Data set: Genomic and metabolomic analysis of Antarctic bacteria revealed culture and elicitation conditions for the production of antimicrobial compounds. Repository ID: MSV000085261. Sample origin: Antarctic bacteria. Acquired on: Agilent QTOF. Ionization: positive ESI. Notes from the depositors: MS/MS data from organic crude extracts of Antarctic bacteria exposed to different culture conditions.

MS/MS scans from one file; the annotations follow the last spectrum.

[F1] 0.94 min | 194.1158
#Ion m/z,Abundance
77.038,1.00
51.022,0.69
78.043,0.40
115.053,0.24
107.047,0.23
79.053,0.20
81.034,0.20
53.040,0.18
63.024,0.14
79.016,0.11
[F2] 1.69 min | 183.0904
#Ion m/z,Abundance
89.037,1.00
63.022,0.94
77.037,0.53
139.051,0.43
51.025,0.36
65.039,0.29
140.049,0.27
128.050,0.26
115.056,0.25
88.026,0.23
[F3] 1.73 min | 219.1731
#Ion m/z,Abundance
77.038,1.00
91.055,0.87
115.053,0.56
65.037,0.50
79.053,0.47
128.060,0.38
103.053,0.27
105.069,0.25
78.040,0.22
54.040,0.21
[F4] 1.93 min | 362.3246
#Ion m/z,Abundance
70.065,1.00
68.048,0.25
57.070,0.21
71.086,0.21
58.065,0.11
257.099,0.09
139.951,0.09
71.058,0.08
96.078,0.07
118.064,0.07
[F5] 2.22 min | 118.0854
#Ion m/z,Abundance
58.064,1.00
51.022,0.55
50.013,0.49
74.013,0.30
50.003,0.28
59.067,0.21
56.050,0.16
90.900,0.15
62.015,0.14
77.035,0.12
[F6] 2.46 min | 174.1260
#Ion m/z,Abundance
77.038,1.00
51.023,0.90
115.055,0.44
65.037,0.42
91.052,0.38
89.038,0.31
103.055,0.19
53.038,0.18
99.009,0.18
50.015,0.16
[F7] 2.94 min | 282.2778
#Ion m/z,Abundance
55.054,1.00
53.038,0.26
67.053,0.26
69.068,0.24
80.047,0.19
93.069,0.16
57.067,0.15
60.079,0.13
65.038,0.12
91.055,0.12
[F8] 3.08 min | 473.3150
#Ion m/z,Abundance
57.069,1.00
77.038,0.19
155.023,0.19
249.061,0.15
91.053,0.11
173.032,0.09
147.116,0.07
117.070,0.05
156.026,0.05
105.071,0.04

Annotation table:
F1 (194.1158): Ion formula C11H16NO2+; adduct and structure open.
Fragment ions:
- 51.022 C4H3+
- 53.040 C4H5+
- 63.024 C5H3+
- 77.038 C6H5+
- 79.016 C5H3O+
- 79.053 C6H7+
- 81.034 C5H5O+
- 115.053 C9H7+ (loss of C2H9NO2)
F2 (183.0904): C12H11N2+; most likely C12H10N2 as [M+H]+. No structure assigned.
Fragment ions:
- 63.022 C5H3+
- 65.039 C5H5+
- 77.037 C6H5+
- 89.037 C7H5+ (loss of C5H6N2)
- 128.050 C9H6N+ (loss of C3H5N)
- 140.049 C10H6N+ (loss of C2H5N)
Possible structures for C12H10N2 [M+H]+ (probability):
- 0.07 5,10-dihydrophenazine, c1ccc2c(c1)Nc1ccccc1N2
- 0.05 9H-carbazol-3-amine, Nc1ccc2[nH]c3ccccc3c2c1
- 0.88 other
F3 (219.1731): Ion formula C15H23O+; adduct and structure open.
Fragment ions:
- 65.037 C5H5+
- 77.038 C6H5+
- 79.053 C6H7+
- 91.055 C7H7+
- 103.053 C8H7+
- 105.069 C8H9+
- 115.053 C9H7+
F4 (362.3246): Ion formula C20H44NO4+; adduct and structure open.
Fragment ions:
- 57.070 C4H9+
- 71.086 C5H11+
F5 (118.0854): Ion formula C5H12NO2+; adduct and structure open.
Fragment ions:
- 51.022 C4H3+ (loss of CH9NO2)
- 56.050 C3H6N+ (loss of C2H6O2)
- 58.064 C3H8N+ (loss of C2H4O2)
F6 (174.1260): Ion formula C12H16N+; adduct and structure open.
Fragment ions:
- 51.023 C4H3+
- 53.038 C4H5+
- 65.037 C5H5+
- 77.038 C6H5+ (loss of C6H11N)
- 89.038 C7H5+ (loss of C5H11N)
- 91.052 C7H7+ (loss of C5H9N)
- 103.055 C8H7+ (loss of C4H9N)
- 115.055 C9H7+ (loss of C3H9N)
F7 (282.2778): Ion formula C18H36NO+; adduct and structure open. Class: Fatty Acyls.
Fragment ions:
- 53.038 C4H5+
- 55.054 C4H7+
- 65.038 C5H5+
- 67.053 C5H7+
- 69.068 C5H9+
- 91.055 C7H7+
- 93.069 C7H9+
F8 (473.3150): Ion formula C29H46O3P+; adduct and structure open.
Fragment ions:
- 57.069 C4H9+
- 77.038 C6H5+
- 91.053 C7H7+
- 105.071 C8H9+
- 117.070 C9H9+
- 147.116 C11H15+
